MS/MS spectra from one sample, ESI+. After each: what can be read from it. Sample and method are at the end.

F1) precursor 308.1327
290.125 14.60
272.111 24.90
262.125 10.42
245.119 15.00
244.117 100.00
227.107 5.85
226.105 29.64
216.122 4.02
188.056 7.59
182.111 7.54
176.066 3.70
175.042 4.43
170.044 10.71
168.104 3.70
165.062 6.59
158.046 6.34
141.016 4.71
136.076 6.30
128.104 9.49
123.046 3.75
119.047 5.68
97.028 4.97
Peaks explained: 244.117 C11H18NO5+, 226.105 C11H16NO4+. Likely formula C12H21NO8 ([M+H]+, ion C12H22NO8+). Class: Carboxylic acids and derivatives. (p = 0.95). Retention 26 s.
Structure candidates for C12H21NO8 [M+H]+, most likely first: 16% CC(C)CC(NC(=O)C1OC(O)C(O)C(O)C1O)C(=O)O (in silico) | 5% CC(C)CC(NC(=O)C(O)C(O)C(O)C(O)C=O)C(=O)O (in silico) | 79% none of these

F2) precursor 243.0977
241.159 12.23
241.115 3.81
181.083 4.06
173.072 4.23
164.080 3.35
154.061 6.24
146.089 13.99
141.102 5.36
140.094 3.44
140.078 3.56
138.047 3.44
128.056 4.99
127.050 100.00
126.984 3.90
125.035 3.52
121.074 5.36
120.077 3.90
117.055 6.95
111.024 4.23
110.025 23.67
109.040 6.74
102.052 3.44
Peaks explained: 141.102 C7H13N2O+, 127.050 C5H7N2O2+, 117.055 C5H9O3+, 109.040 C5H5N2O+. Likely formula C10H14N2O5 ([M+H]+, ion C10H15N2O5+). (p = 0.90). Retention 34 s.
Structure candidates for C10H14N2O5 [M+H]+, most likely first: 28% Thymidine, Cc1cn(C2CC(O)C(CO)O2)c(=O)[nH]c1=O | 5% 5-Methyl-3-deoxyuridine, Cc1cn(C2OC(CO)CC2O)c(=O)[nH]c1=O | 4% Cc1cn(C2OC(C)C(O)C2O)c(=O)[nH]c1=O | 3% Cc1cn(C2OCC(CO)C2O)c(=O)[nH]c1=O | 60% none of these

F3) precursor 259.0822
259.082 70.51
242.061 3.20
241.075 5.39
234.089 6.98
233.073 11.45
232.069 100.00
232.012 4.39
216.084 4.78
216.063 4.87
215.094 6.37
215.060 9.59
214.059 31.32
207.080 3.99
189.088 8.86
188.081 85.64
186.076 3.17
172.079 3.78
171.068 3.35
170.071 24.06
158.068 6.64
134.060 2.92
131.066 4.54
Peaks explained: 232.069 C11H10N3O3+, 188.081 C10H10N3O+. Likely formula C12H10N4O3 ([M+H]+, ion C12H11N4O3+). Class: Pteridines and derivatives. (p = 0.93). Retention 158 s.
Structure candidates for C12H10N4O3 [M+H]+, most likely first: 9% 8-methoxy-7-methyl-1H-benzo[g]pteridine-2,4-dione, COc1cc2nc3[nH]c(=O)[nH]c(=O)c3nc2cc1C | 7% 11-hydroxylumichrome, Cc1cc2nc3[nH]c(=O)[nH]c(=O)c3nc2cc1CO | 84% none of these

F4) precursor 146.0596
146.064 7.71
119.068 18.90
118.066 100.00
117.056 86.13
Composition C9H8NO+; not identified further. (p = 1.00). Retention 188 s.

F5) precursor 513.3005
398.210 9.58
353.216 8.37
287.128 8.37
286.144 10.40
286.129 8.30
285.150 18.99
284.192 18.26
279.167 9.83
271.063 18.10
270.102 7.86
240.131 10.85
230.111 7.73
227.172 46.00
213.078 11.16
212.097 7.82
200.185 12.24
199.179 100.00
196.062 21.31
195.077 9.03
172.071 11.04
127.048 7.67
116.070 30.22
Fragment formulas: 285.150 C7H21N6O6+, 284.192 C9H26N5O5+, 199.179 C11H23N2O+, 195.077 C9H11N2O3+, 172.071 C6H10N3O3+, 116.070 C5H10NO2+. Likely formula C23H40N6O7 ([M+H]+, ion C23H41N6O7+). Class: Polypeptides. (p = 0.94). Retention 194 s.

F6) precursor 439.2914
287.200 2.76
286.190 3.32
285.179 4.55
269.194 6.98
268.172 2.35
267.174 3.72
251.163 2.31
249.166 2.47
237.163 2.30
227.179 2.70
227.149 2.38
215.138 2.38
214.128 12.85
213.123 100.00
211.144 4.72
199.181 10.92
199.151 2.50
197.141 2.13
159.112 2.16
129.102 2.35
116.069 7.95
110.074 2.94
Fragments: 213.123 C10H17N2O3+, 199.181 C11H23N2O+, 116.069 C5H10NO2+. Likely formula C22H38N4O5 ([M+H]+, ion C22H39N4O5+). Class: Polypeptides. (p = 0.94). Retention 216 s.
Structure candidates for C22H38N4O5 [M+H]+, most likely first: 15% CCC(C)C(N)C(=O)NC(CC(C)C)C(=O)N1CCCC1C(=O)N1CCCC1C(=O)O | 6% CCC(C)C(NC(=O)C(N)CC(C)C)C(=O)N1CCCC1C(=O)N1CCCC1C(=O)O (in silico) | 5% CC(C)CC(N)C(=O)NC(CC(C)C)C(=O)N1CCCC1C(=O)N1CCCC1C(=O)O (in silico) | 4% CCC(C)C(N)C(=O)NC(C(=O)N1CCCC1C(=O)N1CCCC1C(=O)O)C(C)CC (in silico) | 70% none of these

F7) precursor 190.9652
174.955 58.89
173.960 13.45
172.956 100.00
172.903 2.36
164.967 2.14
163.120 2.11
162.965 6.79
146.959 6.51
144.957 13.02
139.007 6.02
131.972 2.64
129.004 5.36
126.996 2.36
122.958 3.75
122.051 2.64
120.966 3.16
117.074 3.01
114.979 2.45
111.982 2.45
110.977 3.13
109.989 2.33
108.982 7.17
Likely formula C7H4Cl2O2 ([M+H]+, ion C7H5Cl2O2+). Class: Benzene and substituted derivatives. (p = 0.96). Retention 251 s.
Structure candidates for C7H4Cl2O2 [M+H]+, most likely first: 45% 2,4-Dichlorobenzoic acid, O=C(O)c1ccc(Cl)cc1Cl | 5% 2,6-dichlorobenzoic acid, O=C(O)c1c(Cl)cccc1Cl | 5% 2,5-dichlorobenzoic acid, O=C(O)c1cc(Cl)ccc1Cl | 45% none of these

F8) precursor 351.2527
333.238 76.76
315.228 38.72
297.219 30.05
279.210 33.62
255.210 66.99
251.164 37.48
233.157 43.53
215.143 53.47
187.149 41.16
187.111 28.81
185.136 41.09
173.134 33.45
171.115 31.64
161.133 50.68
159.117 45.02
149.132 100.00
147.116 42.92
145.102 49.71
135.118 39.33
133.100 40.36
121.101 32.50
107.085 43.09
Fragments: 333.238 C21H33O3+, 149.132 C11H17+. Likely formula C21H34O4 ([M+H]+, ion C21H35O4+). (p = 0.81). Retention 264 s.
Structure candidates for C21H34O4 [M+H]+, most likely first: 23% Tetrahydrocorticosterone, CC12CC(O)C3C(CCC4CC(O)CCC43C)C1CCC2C(=O)CO | 13% Pregnanetriolone, CC(O)C1(O)CCC2C3CCC4CC(O)CCC4(C)C3C(=O)CC21C | 4% 3,16,17-trihydroxy-17-acetyl-androstane, CC(=O)C1(O)C(O)CC2C3CCC4CC(O)CCC4(C)C3CCC21C | 3% Tetrahydrodeoxycortisol, CC12CCC(O)CC1CCC1C2CCC2(C)C1CCC2(O)C(=O)CO | 57% none of these

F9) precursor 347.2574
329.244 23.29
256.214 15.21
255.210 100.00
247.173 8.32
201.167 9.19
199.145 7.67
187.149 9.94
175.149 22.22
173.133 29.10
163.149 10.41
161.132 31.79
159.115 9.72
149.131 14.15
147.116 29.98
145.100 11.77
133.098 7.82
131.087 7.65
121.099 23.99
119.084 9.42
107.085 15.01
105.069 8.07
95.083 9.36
Main product ions: 255.210 C19H27+, 161.132 C12H17+. Level 3: related to the [M+H-2H2O]+ ion of a known compound, CC(C(O)CC(=O)O)C1CCC2C3C(O)CC4CC(O)CCC4(C)C3CCC12C, with -C2H2 (-26.0157 Da). Ion formula C22H35O3+. The scaffold is a hypothesis. Retention 305 s.

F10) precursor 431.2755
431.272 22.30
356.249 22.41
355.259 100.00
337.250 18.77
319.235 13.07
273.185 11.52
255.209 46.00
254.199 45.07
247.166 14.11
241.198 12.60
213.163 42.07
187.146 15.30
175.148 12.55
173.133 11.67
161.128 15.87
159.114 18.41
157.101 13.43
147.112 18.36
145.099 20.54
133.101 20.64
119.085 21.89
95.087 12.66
Peaks explained: 213.163 C16H21+, 119.085 C9H11+. Best ion formula, uncertain: C24H40NaO5+. (p = 0.54). Retention 328 s.

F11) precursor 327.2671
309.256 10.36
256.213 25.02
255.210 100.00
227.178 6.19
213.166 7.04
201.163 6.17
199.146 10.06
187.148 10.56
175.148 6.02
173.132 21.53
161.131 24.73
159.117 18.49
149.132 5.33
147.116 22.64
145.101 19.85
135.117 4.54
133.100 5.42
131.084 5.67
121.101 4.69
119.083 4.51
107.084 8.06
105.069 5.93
Composition C23H35O+; not identified further. Class: Steroids and steroid derivatives. (p = 1.00). Retention 332 s.

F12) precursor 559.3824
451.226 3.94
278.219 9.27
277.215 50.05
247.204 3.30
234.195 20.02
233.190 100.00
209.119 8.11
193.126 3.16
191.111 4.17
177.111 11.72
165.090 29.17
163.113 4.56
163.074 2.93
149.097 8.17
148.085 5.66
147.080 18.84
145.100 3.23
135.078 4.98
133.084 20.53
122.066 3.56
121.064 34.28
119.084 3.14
Assigned ions: 277.215 C18H29O2+, 233.190 C16H25O+, 165.090 C10H13O2+, 121.064 C8H9O+. Likely formula C30H54O9 ([M+H]+, ion C30H55O9+). (p = 0.91). Retention 376 s.
Structure candidates for C30H54O9 [M+H]+, most likely first: 38% Anapoe-X-114, CC(C)(C)CC(C)(C)c1ccc(OCCOCCOCCOCCOCCOCCOCCOCCO)cc1 | 15% CCCCCCCCc1ccc(OCCOCCOCCOCCOCCOCCOCCOCCO)cc1 | 47% none of these

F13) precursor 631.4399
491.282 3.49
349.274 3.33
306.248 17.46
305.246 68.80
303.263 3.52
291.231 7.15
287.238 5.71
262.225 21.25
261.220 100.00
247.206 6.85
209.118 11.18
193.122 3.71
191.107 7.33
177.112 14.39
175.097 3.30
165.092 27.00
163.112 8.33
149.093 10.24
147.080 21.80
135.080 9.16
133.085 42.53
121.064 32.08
Fragments: 305.246 C20H33O2+, 261.220 C18H29O+. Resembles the [M+H]+ spectrum of Nonoxynol-9 (CCCCCCCCCc1ccc(OCCOCCOCCOCCOCCOCCOCCOCCOCCO)cc1, m/z 617.4259); the precursor differs by +CH2. So [M+H]+ of C34H62O10. The link is tentative. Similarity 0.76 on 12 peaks. Retention 402 s.

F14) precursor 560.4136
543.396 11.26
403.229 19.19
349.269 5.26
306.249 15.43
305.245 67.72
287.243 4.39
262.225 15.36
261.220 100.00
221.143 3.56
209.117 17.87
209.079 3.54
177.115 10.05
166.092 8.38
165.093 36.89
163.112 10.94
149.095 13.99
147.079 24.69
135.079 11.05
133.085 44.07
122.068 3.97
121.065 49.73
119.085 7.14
Fragments: 305.245 C20H33O2+, 261.220 C18H29O+, 121.065 C8H9O+. Likely formula C30H54O8 ([M+NH4]+, ion C30H58NO8+). (p = 0.94). Retention 406 s.
Structure candidates for C30H54O8 [M+NH4]+, most likely first: 12% CCCCCCCCCCc1ccc(OCCOCCOCCOCCOCCOCCOCCO)cc1 (in silico) | 88% none of these

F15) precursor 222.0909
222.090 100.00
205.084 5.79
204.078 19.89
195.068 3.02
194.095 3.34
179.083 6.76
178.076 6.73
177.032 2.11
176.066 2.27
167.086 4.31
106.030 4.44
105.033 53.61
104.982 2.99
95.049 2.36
Assigned ions: 204.078 C15H10N+, 105.033 C7H5O+. Likely formula C15H11NO ([M+H]+, ion C15H12NO+). (p = 0.98). Retention 464 s.
Structure candidates for C15H11NO [M+H]+, most likely first: 29% 2,5-Diphenyloxazole, c1ccc(-c2cnc(-c3ccccc3)o2)cc1 | 7% 3-phenylisochromen-1-imine, N=c1oc(-c2ccccc2)cc2ccccc12 | 7% 3-oxo-2,3-diphenylpropanenitrile, N#CC(C(=O)c1ccccc1)c1ccccc1 | 57% none of these

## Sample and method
Source given for the study: animalia
Acquired on: maXis
Preparation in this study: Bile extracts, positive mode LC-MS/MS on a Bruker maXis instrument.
Method: positive mode LC-MS/MS, maXis
Material: bile
Study: Bile Extracts from over 1600 animals Positive mode
